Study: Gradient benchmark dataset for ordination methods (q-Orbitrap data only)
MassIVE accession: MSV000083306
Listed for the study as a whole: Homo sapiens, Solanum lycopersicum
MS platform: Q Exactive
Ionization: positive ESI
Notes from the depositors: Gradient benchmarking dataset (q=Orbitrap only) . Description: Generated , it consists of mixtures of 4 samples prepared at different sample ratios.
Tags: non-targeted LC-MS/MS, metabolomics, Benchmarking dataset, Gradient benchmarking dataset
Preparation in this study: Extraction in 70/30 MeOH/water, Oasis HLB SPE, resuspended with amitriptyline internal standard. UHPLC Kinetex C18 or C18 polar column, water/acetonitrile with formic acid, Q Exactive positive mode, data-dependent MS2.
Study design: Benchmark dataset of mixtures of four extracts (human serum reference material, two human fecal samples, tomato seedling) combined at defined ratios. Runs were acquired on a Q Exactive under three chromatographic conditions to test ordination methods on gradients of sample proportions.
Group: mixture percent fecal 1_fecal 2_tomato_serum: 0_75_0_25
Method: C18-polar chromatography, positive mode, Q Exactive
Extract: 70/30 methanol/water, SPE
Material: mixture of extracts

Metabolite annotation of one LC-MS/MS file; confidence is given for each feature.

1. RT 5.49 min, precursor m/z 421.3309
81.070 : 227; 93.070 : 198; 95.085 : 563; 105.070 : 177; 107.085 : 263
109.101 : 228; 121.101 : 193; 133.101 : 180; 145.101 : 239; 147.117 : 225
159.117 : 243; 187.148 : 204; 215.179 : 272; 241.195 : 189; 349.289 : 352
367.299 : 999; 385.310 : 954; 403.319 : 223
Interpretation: Composition C26H45O4+; not identified further. Likely class: Steroids and steroid derivatives. Confidence 1.00.
Peak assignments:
- 81.070: C6H9+
- 93.070: C7H9+
- 95.085: C7H11+
- 105.070: C8H9+
- 107.085: C8H11+
- 109.101: C8H13+
- 121.101: C9H13+
- 133.101: C10H13+
- 145.101: C11H13+
- 147.117: C11H15+
- 159.117: C12H15+
- 187.148: C14H19+
- 215.179: C16H23+
- 349.289: C26H37+ (H8O4 lost)
- 367.299: C26H39O+ (3 H2O lost)
- 385.310: C26H41O2+ (2 H2O lost)
- 403.319: C26H43O3+ (H2O lost)

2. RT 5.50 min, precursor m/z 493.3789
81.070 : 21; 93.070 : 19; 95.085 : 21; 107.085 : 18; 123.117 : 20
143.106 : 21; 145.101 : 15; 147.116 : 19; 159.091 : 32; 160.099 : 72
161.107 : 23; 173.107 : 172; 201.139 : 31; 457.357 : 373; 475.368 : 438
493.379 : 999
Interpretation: Composition C32H49N2O2+; not identified further. Confidence 0.99.
Peak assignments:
- 81.070: C6H9+
- 93.070: C7H9+
- 95.085: C7H11+
- 107.085: C8H11+
- 123.117: C9H15+
- 143.106: C8H15O2+
- 147.116: C11H15+
- 159.091: C10H11N2+
- 160.099: C10H12N2+•
- 161.107: C10H13N2+
- 173.107: C11H13N2+
- 201.139: C13H17N2+
- 457.357: C32H45N2+ (2 H2O lost)
- 475.368: C32H47N2O+ (H2O lost)
- 493.379: precursor

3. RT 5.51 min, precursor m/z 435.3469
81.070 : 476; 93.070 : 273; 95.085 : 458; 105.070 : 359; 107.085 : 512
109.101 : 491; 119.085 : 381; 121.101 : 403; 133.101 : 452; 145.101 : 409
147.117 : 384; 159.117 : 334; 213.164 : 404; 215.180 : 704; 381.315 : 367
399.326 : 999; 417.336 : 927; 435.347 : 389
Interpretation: Composition C27H47O4+; not identified further. Confidence 0.99.
Peak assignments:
- 81.070: C6H9+
- 93.070: C7H9+
- 95.085: C7H11+
- 105.070: C8H9+
- 107.085: C8H11+
- 109.101: C8H13+
- 119.085: C9H11+
- 121.101: C9H13+
- 133.101: C10H13+
- 145.101: C11H13+
- 147.117: C11H15+
- 159.117: C12H15+
- 213.164: C16H21+
- 215.180: C16H23+
- 381.315: C27H41O+ (3 H2O lost)
- 399.326: C27H43O2+ (2 H2O lost)
- 417.336: C27H45O3+ (H2O lost)
- 435.347: precursor

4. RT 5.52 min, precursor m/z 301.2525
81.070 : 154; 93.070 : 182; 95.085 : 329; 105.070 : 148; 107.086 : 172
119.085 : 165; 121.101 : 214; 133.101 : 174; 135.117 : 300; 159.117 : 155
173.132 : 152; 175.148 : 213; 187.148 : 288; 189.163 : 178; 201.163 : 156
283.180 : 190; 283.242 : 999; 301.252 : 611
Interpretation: Composition C21H33O+; not identified further. Confidence 1.00.
Peak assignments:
- 81.070: C6H9+
- 93.070: C7H9+
- 95.085: C7H11+
- 105.070: C8H9+
- 107.086: C8H11+
- 119.085: C9H11+
- 121.101: C9H13+
- 133.101: C10H13+
- 135.117: C10H15+
- 159.117: C12H15+
- 173.132: C13H17+
- 175.148: C13H19+
- 187.148: C14H19+
- 189.163: C14H21+
- 201.163: C15H21+
- 283.242: C21H31+ (H2O lost)
- 301.252: precursor

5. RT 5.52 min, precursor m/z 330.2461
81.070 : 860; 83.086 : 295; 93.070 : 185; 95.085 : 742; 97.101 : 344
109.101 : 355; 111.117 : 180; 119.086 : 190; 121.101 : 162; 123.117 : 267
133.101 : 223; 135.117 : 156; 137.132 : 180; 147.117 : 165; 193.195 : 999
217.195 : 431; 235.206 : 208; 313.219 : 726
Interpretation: Precursor ion composition C18H36NO2S+; no structure assigned.
Peak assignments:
- 81.070: C6H9+
- 83.086: C6H11+
- 93.070: C7H9+
- 95.085: C7H11+
- 97.101: C7H13+
- 109.101: C8H13+
- 111.117: C8H15+
- 119.086: C9H11+
- 121.101: C9H13+
- 123.117: C9H15+
- 133.101: C10H13+
- 135.117: C10H15+
- 137.132: C10H17+
- 147.117: C11H15+
- 193.195: C14H25+
- 217.195: C16H25+
- 235.206: C16H27O+ (C2H9NOS lost)
- 313.219: C18H33O2S+ (NH3 lost)

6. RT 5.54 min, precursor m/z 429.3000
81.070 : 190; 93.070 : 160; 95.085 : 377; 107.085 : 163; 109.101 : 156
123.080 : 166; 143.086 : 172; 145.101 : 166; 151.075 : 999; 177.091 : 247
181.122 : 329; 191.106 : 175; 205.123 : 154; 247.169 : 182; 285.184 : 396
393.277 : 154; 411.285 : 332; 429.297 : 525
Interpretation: Unassigned.

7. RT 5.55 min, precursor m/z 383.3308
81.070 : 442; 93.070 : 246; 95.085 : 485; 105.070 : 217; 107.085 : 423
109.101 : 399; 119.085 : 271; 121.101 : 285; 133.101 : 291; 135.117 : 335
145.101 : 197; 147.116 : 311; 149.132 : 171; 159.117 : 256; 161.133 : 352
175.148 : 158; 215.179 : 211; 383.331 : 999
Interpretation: Composition C27H43O+; not identified further. Confidence 1.00.
Peak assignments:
- 81.070: C6H9+
- 93.070: C7H9+
- 95.085: C7H11+
- 105.070: C8H9+
- 107.085: C8H11+
- 109.101: C8H13+
- 119.085: C9H11+
- 121.101: C9H13+
- 133.101: C10H13+
- 135.117: C10H15+
- 145.101: C11H13+
- 147.116: C11H15+
- 149.132: C11H17+
- 159.117: C12H15+
- 161.133: C12H17+
- 175.148: C13H19+
- 215.179: C16H23+
- 383.331: precursor

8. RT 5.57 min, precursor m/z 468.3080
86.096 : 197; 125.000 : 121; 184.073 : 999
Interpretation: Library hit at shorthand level: LPC 14:0 | C22H46NO7P | [M+H]+.
Peak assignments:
- 86.096: C5H12N+
- 125.000: C2H6O4P+
- 184.073: C5H15NO4P+

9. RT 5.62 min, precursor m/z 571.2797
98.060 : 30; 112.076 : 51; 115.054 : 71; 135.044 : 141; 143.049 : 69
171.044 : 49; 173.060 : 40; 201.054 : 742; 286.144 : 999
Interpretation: Composition C34H39N2O6+; not identified further. Confidence 1.00.
Peak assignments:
- 112.076: C6H10NO+
- 115.054: C9H7+
- 135.044: C8H7O2+
- 143.049: C10H7O+
- 171.044: C11H7O2+
- 173.060: C11H9O2+
- 201.054: C12H9O3+
- 286.144: C17H20NO3+

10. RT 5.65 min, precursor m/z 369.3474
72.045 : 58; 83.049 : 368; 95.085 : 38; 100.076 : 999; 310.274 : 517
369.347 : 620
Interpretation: Composition C22H45N2O2+; not identified further. Confidence 0.98.
Peak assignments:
- 72.045: C3H6NO+
- 83.049: C5H7O+
- 100.076: C5H10NO+
- 310.274: C19H36NO2+ (C3H9N lost)
- 369.347: precursor

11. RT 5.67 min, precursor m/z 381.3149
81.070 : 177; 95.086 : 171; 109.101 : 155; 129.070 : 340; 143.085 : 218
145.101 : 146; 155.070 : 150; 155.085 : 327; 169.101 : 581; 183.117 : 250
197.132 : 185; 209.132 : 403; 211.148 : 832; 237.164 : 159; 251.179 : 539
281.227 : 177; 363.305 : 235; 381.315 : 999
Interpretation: Composition C27H41O+; not identified further. Likely class: Steroids and steroid derivatives. Confidence 1.00.
Peak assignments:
- 81.070: C6H9+
- 95.086: C7H11+
- 109.101: C8H13+
- 129.070: C10H9+
- 143.085: C11H11+
- 145.101: C11H13+
- 155.085: C12H11+
- 169.101: C13H13+
- 183.117: C14H15+
- 197.132: C15H17+
- 209.132: C16H17+
- 211.148: C16H19+
- 237.164: C18H21+
- 251.179: C19H23+
- 281.227: C21H29+
- 363.305: C27H39+ (H2O lost)
- 381.315: precursor

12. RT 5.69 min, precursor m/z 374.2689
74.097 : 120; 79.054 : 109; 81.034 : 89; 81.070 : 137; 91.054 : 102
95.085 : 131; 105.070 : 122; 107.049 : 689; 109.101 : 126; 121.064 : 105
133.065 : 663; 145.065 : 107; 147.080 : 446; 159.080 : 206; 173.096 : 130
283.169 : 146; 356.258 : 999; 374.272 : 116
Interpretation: Likely formula C23H35NO3 ([M+H]+, ion C23H36NO3+). Confidence 0.91.
Peak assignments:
- 74.097: C4H12N+
- 79.054: C6H7+
- 81.034: C5H5O+
- 81.070: C6H9+
- 91.054: C7H7+
- 95.085: C7H11+
- 105.070: C8H9+
- 107.049: C7H7O+
- 109.101: C8H13+
- 121.064: C8H9O+
- 133.065: C9H9O+
- 145.065: C10H9O+
- 147.080: C10H11O+
- 159.080: C11H11O+
- 173.096: C12H13O+
- 356.258: C23H34NO2+ (H2O lost)
- 374.272: precursor

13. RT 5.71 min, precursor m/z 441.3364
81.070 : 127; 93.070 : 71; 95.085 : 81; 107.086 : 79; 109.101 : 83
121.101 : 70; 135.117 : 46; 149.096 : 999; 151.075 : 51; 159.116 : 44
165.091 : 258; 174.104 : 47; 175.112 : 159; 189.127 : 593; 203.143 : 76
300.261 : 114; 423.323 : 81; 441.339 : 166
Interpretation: Composition C29H45O3+; not identified further. Likely class: Prenol lipids. Confidence 0.93.
Peak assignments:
- 81.070: C6H9+
- 93.070: C7H9+
- 95.085: C7H11+
- 107.086: C8H11+
- 109.101: C8H13+
- 121.101: C9H13+
- 135.117: C10H15+
- 149.096: C10H13O+
- 151.075: C9H11O2+
- 159.116: C12H15+
- 165.091: C10H13O2+
- 175.112: C12H15O+
- 189.127: C13H17O+
- 203.143: C14H19O+
- 441.339: precursor

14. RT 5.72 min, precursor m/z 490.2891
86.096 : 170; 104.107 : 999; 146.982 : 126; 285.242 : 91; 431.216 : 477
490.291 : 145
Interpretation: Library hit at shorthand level: LPC 14:0 | C22H46NO7P | [M+Na]+.
Peak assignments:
- 86.096: C5H12N+
- 104.107: C5H14NO+
- 146.982: C2H5NaO4P+
- 285.242: C17H33O3+
- 431.216: C19H37NaO7P+ (C3H9N lost)
- 490.291: precursor

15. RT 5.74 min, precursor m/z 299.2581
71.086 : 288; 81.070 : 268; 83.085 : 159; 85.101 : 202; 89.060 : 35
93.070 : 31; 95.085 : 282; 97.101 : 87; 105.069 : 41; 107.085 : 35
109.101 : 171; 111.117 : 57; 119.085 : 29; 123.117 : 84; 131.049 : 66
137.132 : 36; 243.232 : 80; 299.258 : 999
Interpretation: Composition C18H35O3+; not identified further. Confidence 0.99.
Peak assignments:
- 71.086: C5H11+
- 81.070: C6H9+
- 83.085: C6H11+
- 85.101: C6H13+
- 93.070: C7H9+
- 95.085: C7H11+
- 97.101: C7H13+
- 105.069: C8H9+
- 107.085: C8H11+
- 109.101: C8H13+
- 111.117: C8H15+
- 119.085: C9H11+
- 123.117: C9H15+
- 137.132: C10H17+
- 243.232: C15H31O2+ (C3H4O lost)
- 299.258: precursor

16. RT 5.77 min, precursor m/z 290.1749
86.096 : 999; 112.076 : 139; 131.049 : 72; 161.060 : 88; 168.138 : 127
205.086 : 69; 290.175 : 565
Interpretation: C17H23NO3, seen as [M+H]+. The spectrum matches Tetrahydropiperine, C1CCCN(C(=O)CCCCc2ccc3c(c2)OCO3)C1 (MSI level 2). No standard was run, so an isomer is possible.
Peak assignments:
- 86.096: C5H12N+ (*N1CCCCC1)
- 112.076: C6H10NO+ (*C(=O)N1CCCCC1)
- 131.049: C9H7O+
- 161.060: C10H9O2+
- 168.138: C10H18NO+ (*CCCCC(=O)N1CCCCC1)
- 205.086: C12H13O3+ (*C(=O)CCCCc1ccc2c(c1)OCO2)
- 290.175: precursor

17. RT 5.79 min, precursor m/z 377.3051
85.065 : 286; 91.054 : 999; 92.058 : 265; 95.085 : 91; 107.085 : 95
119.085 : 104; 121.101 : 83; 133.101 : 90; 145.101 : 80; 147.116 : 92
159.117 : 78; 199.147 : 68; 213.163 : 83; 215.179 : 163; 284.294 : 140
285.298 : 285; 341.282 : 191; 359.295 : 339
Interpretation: Composition C24H41O3+; not identified further. Confidence 0.98.
Peak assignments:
- 85.065: C5H9O+
- 91.054: C7H7+
- 95.085: C7H11+
- 107.085: C8H11+
- 119.085: C9H11+
- 121.101: C9H13+
- 133.101: C10H13+
- 145.101: C11H13+
- 147.116: C11H15+
- 159.117: C12H15+
- 215.179: C16H23+
- 359.295: C24H39O2+ (H2O lost)

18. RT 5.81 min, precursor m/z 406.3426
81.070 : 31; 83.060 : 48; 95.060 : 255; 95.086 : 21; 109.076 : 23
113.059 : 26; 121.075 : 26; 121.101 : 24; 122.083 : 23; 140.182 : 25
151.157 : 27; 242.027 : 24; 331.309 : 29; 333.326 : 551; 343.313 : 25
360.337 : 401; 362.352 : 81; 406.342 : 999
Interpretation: Likely formula C24H43N3O2 ([M+H]+, ion C24H44N3O2+). Confidence 0.91.
Peak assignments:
- 81.070: C6H9+
- 83.060: C4H7N2+
- 95.060: C5H7N2+
- 109.076: C6H9N2+
- 113.059: C6H9O2+
- 121.101: C9H13+
- 333.326: C22H41N2+ (C2H3NO2 lost)
- 360.337: C23H42N3+ (CH2O2 lost)
- 362.352: C23H44N3+ (CO2 lost)
- 406.342: precursor
Candidates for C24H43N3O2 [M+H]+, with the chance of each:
- CCCCCCCCCCCCCCCCCC1NC(C(=O)O)Cc2[nH]cnc21 (in silico): 0.17
- other: 0.83

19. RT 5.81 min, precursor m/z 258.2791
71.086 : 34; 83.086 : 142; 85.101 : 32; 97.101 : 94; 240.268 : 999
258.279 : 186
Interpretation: Likely formula C16H35NO ([M+H]+, ion C16H36NO+). Confidence 0.95.
Peak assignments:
- 83.086: C6H11+
- 97.101: C7H13+
- 240.268: C16H34N+ (H2O lost)
- 258.279: precursor
Candidates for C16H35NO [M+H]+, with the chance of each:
- 1-aminohexadecan-2-ol, CCCCCCCCCCCCCCC(O)CN: 0.22
- CCCCCCCCCCCCC(O)CCCN (in silico): 0.03
- other: 0.75

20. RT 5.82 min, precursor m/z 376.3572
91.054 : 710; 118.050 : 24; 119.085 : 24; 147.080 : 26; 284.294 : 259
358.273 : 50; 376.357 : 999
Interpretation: Likely formula C25H46NO ([M]+, ion C25H46NO+). Likely class: Benzene and substituted derivatives. Confidence 0.93.
Peak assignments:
- 91.054: C7H7+
- 284.294: C18H38NO+ (C7H8 lost)
- 376.357: precursor
Candidates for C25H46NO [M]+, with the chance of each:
- C[N+](C)(CCCCCCCCCCCCCCCCO)Cc1ccccc1 (in silico): 0.18
- other: 0.82

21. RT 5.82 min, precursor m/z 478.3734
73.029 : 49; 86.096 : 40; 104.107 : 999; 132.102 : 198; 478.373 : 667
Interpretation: Precursor ion composition C25H52NO7+; no structure assigned.
Peak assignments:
- 73.029: C3H5O2+
- 478.373: precursor

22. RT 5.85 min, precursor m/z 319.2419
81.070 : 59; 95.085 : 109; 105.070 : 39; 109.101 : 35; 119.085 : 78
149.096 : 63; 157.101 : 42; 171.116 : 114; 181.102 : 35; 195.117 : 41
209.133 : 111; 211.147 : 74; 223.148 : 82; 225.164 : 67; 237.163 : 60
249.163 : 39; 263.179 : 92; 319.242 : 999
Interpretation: Composition C24H31+; not identified further. Confidence 0.90.
Peak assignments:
- 81.070: C6H9+
- 95.085: C7H11+
- 105.070: C8H9+
- 109.101: C8H13+
- 119.085: C9H11+
- 157.101: C12H13+
- 171.116: C13H15+
- 181.102: C14H13+
- 195.117: C15H15+
- 209.133: C16H17+
- 211.147: C16H19+
- 223.148: C17H19+ (C7H12 lost)
- 225.164: C17H21+ (C7H10 lost)
- 237.163: C18H21+ (C6H10 lost)
- 249.163: C19H21+ (C5H10 lost)
- 263.179: C20H23+ (C4H8 lost)
- 319.242: precursor

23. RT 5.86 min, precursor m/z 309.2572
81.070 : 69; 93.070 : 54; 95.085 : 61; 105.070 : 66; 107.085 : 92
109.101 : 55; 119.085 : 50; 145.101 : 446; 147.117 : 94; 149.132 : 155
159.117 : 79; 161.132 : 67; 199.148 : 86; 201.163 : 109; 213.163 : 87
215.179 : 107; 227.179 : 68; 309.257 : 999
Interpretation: Composition C23H33+; not identified further. This ion alone may not settle the call. Confidence 0.92.
Peak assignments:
- 81.070: C6H9+
- 93.070: C7H9+
- 95.085: C7H11+
- 105.070: C8H9+
- 107.085: C8H11+
- 109.101: C8H13+
- 119.085: C9H11+
- 145.101: C11H13+
- 147.117: C11H15+
- 149.132: C11H17+
- 159.117: C12H15+
- 161.132: C12H17+
- 199.148: C15H19+
- 201.163: C15H21+
- 213.163: C16H21+ (C7H12 lost)
- 215.179: C16H23+ (C7H10 lost)
- 227.179: C17H23+ (C6H10 lost)
- 309.257: precursor

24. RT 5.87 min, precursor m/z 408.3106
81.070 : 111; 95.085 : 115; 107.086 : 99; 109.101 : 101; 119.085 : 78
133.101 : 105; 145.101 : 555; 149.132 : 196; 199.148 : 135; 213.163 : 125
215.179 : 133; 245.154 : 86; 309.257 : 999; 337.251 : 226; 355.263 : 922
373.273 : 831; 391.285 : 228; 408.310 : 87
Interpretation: C24H38O4, [M+NH4]+: 12-Ketolithocholic acid or an isomer (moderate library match). CC(CCC(=O)O)C1CCC2C3CCC4CC(O)CCC4(C)C3CC(=O)C12C.
Peak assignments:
- 81.070: C6H9+
- 95.085: C7H11+
- 107.086: C8H11+
- 109.101: C8H13+
- 119.085: C9H11+
- 133.101: C10H13+
- 145.101: C11H13+
- 149.132: C11H17+
- 199.148: C15H19+
- 213.163: C16H21+
- 215.179: C16H23+
- 309.257: C23H33+ (CH9NO4 lost)
- 355.263: C24H35O2+ (2 H2O + NH3 lost)
- 373.273: C24H37O3+ (H2O + NH3 lost)
- 391.285: C24H39O4+ (NH3 lost)
- 408.310: precursor

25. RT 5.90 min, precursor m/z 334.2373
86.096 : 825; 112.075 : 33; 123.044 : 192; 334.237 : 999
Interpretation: Likely formula C20H31NO3 ([M+H]+, ion C20H32NO3+). Likely class: Piperidines. Confidence 1.00.
Peak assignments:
- 86.096: C5H12N+
- 112.075: C6H10NO+
- 123.044: C7H7O2+
- 334.237: precursor
Candidates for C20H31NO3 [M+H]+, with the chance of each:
- O=C(CCCCCCCCc1ccc(O)c(O)c1)N1CCCCC1 (in silico): 0.21
- other: 0.79

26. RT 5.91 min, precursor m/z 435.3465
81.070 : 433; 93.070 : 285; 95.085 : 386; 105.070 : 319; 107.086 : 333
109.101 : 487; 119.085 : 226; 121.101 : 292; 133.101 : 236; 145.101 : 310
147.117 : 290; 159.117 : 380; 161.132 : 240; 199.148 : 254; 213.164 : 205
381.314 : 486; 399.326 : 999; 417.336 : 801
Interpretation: Composition C27H47O4+; not identified further. Confidence 1.00.
Peak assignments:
- 81.070: C6H9+
- 93.070: C7H9+
- 95.085: C7H11+
- 105.070: C8H9+
- 107.086: C8H11+
- 109.101: C8H13+
- 119.085: C9H11+
- 121.101: C9H13+
- 133.101: C10H13+
- 145.101: C11H13+
- 147.117: C11H15+
- 159.117: C12H15+
- 161.132: C12H17+
- 199.148: C15H19+
- 213.164: C16H21+
- 399.326: C27H43O2+ (2 H2O lost)
- 417.336: C27H45O3+ (H2O lost)

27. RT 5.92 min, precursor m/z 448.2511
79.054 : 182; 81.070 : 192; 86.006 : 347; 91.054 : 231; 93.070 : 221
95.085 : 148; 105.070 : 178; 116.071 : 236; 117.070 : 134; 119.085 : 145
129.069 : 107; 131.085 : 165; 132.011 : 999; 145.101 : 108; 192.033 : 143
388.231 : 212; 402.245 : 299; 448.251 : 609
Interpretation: Level 4: C25H37NO4S | [M+H]+.
Peak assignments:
- 79.054: C6H7+
- 81.070: C6H9+
- 86.006: C3H4NS+
- 91.054: C7H7+
- 93.070: C7H9+
- 95.085: C7H11+
- 105.070: C8H9+
- 116.071: C5H10NO2+
- 117.070: C9H9+
- 119.085: C9H11+
- 129.069: C10H9+
- 131.085: C10H11+
- 132.011: C4H6NO2S+
- 145.101: C11H13+
- 192.033: C6H10NO4S+
- 388.231: C23H34NO2S+ (C2H4O2 lost)
- 402.245: C24H36NO2S+ (CH2O2 lost)
- 448.251: precursor

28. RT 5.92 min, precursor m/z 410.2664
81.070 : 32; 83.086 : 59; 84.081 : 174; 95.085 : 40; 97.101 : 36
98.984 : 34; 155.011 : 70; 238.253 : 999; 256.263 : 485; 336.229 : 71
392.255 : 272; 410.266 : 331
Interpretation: Lipid LPE O-14:1 (C19H40NO6P, [M+H]+); chains and positions are not fixed. Confidence 0.92.
Peak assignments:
- 83.086: C6H11+
- 84.081: C5H10N+
- 95.085: C7H11+
- 155.011: C3H8O5P+
- 238.253: C16H32N+
- 256.263: C16H34NO+
- 336.229: C16H35NO4P+ (C3H6O2 lost)
- 392.255: C19H39NO5P+ (H2O lost)
- 410.266: precursor

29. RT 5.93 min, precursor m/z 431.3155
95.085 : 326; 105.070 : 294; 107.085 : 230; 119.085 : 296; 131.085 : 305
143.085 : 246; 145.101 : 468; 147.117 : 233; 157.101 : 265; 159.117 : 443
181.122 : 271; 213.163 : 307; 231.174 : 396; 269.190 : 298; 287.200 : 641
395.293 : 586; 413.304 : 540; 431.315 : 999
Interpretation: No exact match. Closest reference: 3a,4b,7a-trihydroxy-5b-cholanoic acid, CC(CCC(=O)O)C1CCC2C3C(O)CC4C(O)C(O)CCC4(C)C3CCC12C ([M+H-2H2O]+ 373.2737), shifted by +58.0419 (+C3H6O). 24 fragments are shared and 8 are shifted. That gives C27H43O4+. The link is tentative.
Peak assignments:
- 95.085: C7H11+
- 105.070: C8H9+
- 107.085: C8H11+
- 119.085: C9H11+
- 131.085: C10H11+
- 143.085: C11H11+
- 145.101: C11H13+
- 147.117: C11H15+
- 157.101: C12H13+
- 159.117: C12H15+
- 181.122: C11H17O2+
- 213.163: C16H21+
- 231.174: C16H23O+
- 269.190: C19H25O+
- 287.200: C19H27O2+
- 395.293: C27H39O2+ (2 H2O lost)
- 413.304: C27H41O3+ (H2O lost)
- 431.315: precursor
